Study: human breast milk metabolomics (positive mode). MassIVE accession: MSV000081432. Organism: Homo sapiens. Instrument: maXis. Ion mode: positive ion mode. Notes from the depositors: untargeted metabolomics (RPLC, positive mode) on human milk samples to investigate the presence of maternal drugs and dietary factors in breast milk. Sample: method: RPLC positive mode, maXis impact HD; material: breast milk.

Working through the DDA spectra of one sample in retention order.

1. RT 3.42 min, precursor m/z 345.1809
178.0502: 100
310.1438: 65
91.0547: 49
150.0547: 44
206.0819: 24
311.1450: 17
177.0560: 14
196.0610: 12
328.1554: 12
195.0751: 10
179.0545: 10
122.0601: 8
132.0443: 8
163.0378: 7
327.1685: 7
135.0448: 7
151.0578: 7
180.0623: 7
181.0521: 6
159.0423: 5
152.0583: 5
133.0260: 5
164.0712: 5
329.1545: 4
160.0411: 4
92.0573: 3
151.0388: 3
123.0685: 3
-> Level 3: related to the [M+H]+ ion of labetalol, CC(CCc1ccccc1)NCC(O)c1ccc(O)c(C(N)=O)c1, with +O (+15.9949 Da). 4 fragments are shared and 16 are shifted. That gives C19H24N2O4 ([M+H]+). Suggests an extra oxygen (hydroxylated or oxidized form). The link is tentative.
Assigned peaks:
- 91.0547: C7H7+
- 122.0601: C7H8NO+
- 132.0443: C8H6NO+
- 133.0260: C3H5N2O4+
- 135.0448: C8H7O2+
- 150.0547: C8H8NO2+
- 151.0388: C8H7O3+
- 160.0411: C9H6NO2+
- 163.0378: C9H7O3+
- 164.0712: C9H10NO2+
- 178.0502: C9H8NO3+
- 195.0751: C9H11N2O3+
- 196.0610: C9H10NO4+
- 206.0819: C11H12NO3+
- 310.1438: C19H20NO3+
- 327.1685: C19H23N2O3+

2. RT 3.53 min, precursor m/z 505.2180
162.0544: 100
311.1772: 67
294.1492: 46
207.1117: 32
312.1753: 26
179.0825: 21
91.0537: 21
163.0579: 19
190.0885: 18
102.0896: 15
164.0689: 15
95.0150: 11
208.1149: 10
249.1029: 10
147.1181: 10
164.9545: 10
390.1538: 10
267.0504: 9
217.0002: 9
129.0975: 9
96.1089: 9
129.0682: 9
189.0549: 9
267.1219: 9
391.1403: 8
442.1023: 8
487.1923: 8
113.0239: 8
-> C25H33N2O9+; most likely C25H32N2O9 as [M+H]+. No structure assigned.
Assigned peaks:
- 91.0537: C7H7+
- 113.0239: C5H5O3+
- 147.1181: C11H15+
- 162.0544: C9H8NO2+
- 179.0825: C9H11N2O2+
- 189.0549: C11H9O3+
- 190.0885: C11H12NO2+
- 207.1117: C11H15N2O2+
- 217.0002: C7H5O8+
- 249.1029: C16H13N2O+
- 267.0504: C12H11O7+
- 294.1492: C19H20NO2+
- 312.1753: C23H22N+
- 390.1538: C20H24NO7+
- 391.1403: C20H23O8+
Possible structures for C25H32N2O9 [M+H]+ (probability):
- CC(CCc1ccccc1)NCC(OC1OC(C(=O)O)C(O)C(O)C1O)c1ccc(O)c(C(N)=O)c1: 45%
- CC(CCc1ccccc1)NCC(O)c1ccc(OC2OC(C(=O)O)C(O)C(O)C2O)c(C(N)=O)c1 (in silico): 8%
- none of these: 47%

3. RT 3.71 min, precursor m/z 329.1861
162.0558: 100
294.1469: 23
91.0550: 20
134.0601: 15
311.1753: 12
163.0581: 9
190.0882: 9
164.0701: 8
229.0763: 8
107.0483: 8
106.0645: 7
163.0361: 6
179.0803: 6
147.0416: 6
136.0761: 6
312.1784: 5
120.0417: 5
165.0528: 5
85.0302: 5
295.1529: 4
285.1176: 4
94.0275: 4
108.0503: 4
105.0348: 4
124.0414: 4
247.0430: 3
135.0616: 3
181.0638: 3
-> C19H24N2O3, [M+H]+: labetalol or an isomer (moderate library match). c1(CCC(C)NCC(O)c2ccc(O)c(C(N)=O)c2)ccccc1. Compound class: Benzene and substituted derivatives.
Assigned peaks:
- 91.0550: C7H7+
- 106.0645: C7H8N+
- 107.0483: C7H7O+
- 134.0601: C8H8NO+
- 136.0761: C8H10NO+
- 162.0558: C9H8NO2+
- 164.0701: C9H10NO2+
- 179.0803: C9H11N2O2+
- 190.0882: C11H12NO2+
- 294.1469: C19H20NO2+
- 311.1753: C19H23N2O2+

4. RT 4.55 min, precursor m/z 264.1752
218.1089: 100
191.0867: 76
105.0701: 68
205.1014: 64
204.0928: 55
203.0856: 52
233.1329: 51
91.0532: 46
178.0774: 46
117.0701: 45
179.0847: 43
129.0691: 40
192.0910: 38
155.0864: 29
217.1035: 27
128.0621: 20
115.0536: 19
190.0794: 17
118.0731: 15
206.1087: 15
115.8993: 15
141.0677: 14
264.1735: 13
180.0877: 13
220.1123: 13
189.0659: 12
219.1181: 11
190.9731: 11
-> Level 3: C19H21N | [M+H]+ | Nortriptyline or isomer | CNCCC=C1c2ccccc2CCc2ccccc21.
Assigned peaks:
- 91.0532: C7H7+
- 105.0701: C8H9+
- 115.0536: C9H7+
- 117.0701: C9H9+
- 129.0691: C10H9+
- 155.0864: C12H11+
- 179.0847: C14H11+
- 191.0867: C15H11+
- 205.1014: C16H13+
- 233.1329: C18H17+
- 264.1735: C19H22N+ (precursor)

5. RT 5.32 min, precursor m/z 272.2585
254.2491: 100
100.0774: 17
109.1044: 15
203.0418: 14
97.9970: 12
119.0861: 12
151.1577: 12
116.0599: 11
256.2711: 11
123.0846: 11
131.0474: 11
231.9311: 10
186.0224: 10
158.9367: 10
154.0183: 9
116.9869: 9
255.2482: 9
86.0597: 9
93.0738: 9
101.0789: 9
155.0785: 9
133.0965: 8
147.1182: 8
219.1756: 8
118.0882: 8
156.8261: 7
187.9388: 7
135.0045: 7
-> Composition C16H34NO2+; not identified further.
Assigned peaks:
- 86.0597: C4H8NO+
- 100.0774: C5H10NO+
- 118.0882: C5H12NO2+
- 119.0861: C9H11+
- 147.1182: C11H15+
- 254.2491: C16H32NO+

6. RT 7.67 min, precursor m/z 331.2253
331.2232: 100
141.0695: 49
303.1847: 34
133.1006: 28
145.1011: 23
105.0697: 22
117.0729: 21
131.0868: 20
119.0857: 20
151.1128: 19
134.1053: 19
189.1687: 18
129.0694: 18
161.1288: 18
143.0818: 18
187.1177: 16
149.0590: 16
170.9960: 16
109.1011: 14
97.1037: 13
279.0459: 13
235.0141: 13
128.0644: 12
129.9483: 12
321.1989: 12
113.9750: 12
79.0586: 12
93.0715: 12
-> Composition C19H32NaO3+; not identified further. This ion alone may not settle the call.
Assigned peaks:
- 93.0715: C7H9+
- 105.0697: C8H9+
- 109.1011: C8H13+
- 119.0857: C9H11+
- 131.0868: C10H11+
- 141.0695: C11H9+
- 145.1011: C11H13+
- 151.1128: C10H15O+
- 331.2232: C19H32NaO3+ (precursor)

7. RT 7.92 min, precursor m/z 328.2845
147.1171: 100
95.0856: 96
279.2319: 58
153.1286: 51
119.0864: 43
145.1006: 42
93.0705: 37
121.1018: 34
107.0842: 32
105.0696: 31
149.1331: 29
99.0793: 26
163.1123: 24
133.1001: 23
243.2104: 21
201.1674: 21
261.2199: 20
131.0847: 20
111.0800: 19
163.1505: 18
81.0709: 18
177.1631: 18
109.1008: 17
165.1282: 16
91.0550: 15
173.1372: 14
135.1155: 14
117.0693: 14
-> C19H38NO3+; most likely C19H34O3 as [M+NH4]+. No structure assigned.
Assigned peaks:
- 81.0709: C6H9+
- 91.0550: C7H7+
- 93.0705: C7H9+
- 95.0856: C7H11+
- 99.0793: C6H11O+
- 105.0696: C8H9+
- 107.0842: C8H11+
- 109.1008: C8H13+
- 111.0800: C7H11O+
- 117.0693: C9H9+
- 119.0864: C9H11+
- 121.1018: C9H13+
- 131.0847: C10H11+
- 133.1001: C10H13+
- 135.1155: C10H15+
- 145.1006: C11H13+
- 147.1171: C11H15+
- 149.1331: C11H17+
- 153.1286: C10H17O+
- 163.1123: C11H15O+
- 165.1282: C11H17O+
- 177.1631: C13H21+
- 243.2104: C18H27+
- 261.2199: C18H29O+
- 279.2319: C18H31O2+

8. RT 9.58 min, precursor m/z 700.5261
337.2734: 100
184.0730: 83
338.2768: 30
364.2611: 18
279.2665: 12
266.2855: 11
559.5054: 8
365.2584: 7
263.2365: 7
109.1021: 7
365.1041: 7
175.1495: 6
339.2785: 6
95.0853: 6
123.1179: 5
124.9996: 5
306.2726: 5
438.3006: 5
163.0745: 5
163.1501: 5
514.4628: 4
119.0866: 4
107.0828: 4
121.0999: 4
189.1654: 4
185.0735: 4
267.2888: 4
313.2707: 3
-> Composition C39H75NO7P+; not identified further.
Assigned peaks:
- 95.0853: C7H11+
- 109.1021: C8H13+
- 119.0866: C9H11+
- 121.0999: C9H13+
- 123.1179: C9H15+
- 124.9996: C2H6O4P+
- 163.0745: C10H11O2+
- 163.1501: C12H19+
- 175.1495: C13H19+
- 184.0730: C5H15NO4P+
- 263.2365: C18H31O+
- 266.2855: C18H36N+
- 279.2665: C19H35O+
- 337.2734: C21H37O3+
- 438.3006: C21H45NO6P+
- 514.4628: C34H60NO2+

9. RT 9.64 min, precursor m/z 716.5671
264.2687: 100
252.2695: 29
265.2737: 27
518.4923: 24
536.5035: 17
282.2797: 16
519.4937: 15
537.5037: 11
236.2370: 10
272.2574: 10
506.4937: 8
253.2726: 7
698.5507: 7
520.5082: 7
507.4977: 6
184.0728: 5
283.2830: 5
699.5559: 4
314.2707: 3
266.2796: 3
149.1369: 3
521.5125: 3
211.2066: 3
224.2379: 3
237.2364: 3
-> C40H78NO9+; most likely C40H77NO9 as [M+H]+. No structure assigned. Likely class: Sphingolipids.
Assigned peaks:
- 236.2370: C16H30N+
- 252.2695: C17H34N+
- 264.2687: C18H34N+
- 272.2574: C16H34NO2+
- 282.2797: C18H36NO+
- 506.4937: C33H64NO2+
- 507.4977: C37H63+
- 518.4923: C34H64NO2+
- 519.4937: C38H63+
- 520.5082: C34H66NO2+
- 536.5035: C34H66NO3+
- 537.5037: C38H65O+

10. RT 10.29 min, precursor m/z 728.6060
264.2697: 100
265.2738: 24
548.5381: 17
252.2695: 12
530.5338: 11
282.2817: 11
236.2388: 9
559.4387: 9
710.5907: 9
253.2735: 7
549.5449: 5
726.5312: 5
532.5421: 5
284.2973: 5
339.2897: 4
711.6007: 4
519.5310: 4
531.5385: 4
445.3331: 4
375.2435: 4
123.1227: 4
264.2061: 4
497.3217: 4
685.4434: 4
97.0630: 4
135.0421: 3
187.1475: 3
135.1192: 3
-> Level 3: HexCer 18:1;O2/18:0 | C42H81NO8 | [M+H]+.
Assigned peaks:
- 236.2388: C16H30N+
- 252.2695: C17H34N+
- 264.2697: C18H34N+
- 282.2817: C18H36NO+
- 284.2973: C18H38NO+
- 339.2897: C21H39O3+
- 530.5338: C36H68NO+
- 532.5421: C36H70NO+
- 548.5381: C36H70NO2+
- 549.5449: C40H69+
- 710.5907: C42H80NO7+

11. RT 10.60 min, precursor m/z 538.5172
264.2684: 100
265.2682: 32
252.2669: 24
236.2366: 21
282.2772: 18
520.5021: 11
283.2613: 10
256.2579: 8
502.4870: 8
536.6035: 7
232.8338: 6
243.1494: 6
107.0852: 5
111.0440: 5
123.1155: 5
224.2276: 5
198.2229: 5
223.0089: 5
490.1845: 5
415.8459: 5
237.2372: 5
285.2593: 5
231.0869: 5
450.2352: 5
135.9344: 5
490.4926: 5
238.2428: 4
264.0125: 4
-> Fragments are those of a ceramide. Mass fits Cer 18:1;O2/16:0, C34H67NO3, as [M+H]+. Double-bond positions are not determined.
Assigned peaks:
- 107.0852: C8H11+
- 111.0440: C6H7O2+
- 123.1155: C9H15+
- 198.2229: C13H28N+
- 236.2366: C16H30N+
- 252.2669: C17H34N+
- 264.2684: C18H34N+
- 282.2772: C18H36NO+
- 283.2613: C18H35O2+
- 285.2593: C21H33+

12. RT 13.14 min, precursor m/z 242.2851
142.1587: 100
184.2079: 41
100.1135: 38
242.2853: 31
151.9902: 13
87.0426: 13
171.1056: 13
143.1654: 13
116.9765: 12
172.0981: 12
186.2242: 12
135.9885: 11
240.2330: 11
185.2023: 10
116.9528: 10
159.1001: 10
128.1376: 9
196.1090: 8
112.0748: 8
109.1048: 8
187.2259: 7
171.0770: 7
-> Composition C16H36N+; not identified further. Likely class: Organonitrogen compounds.
Assigned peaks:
- 100.1135: C6H14N+
- 142.1587: C9H20N+
- 184.2079: C12H26N+
- 242.2853: C16H36N+ (precursor)
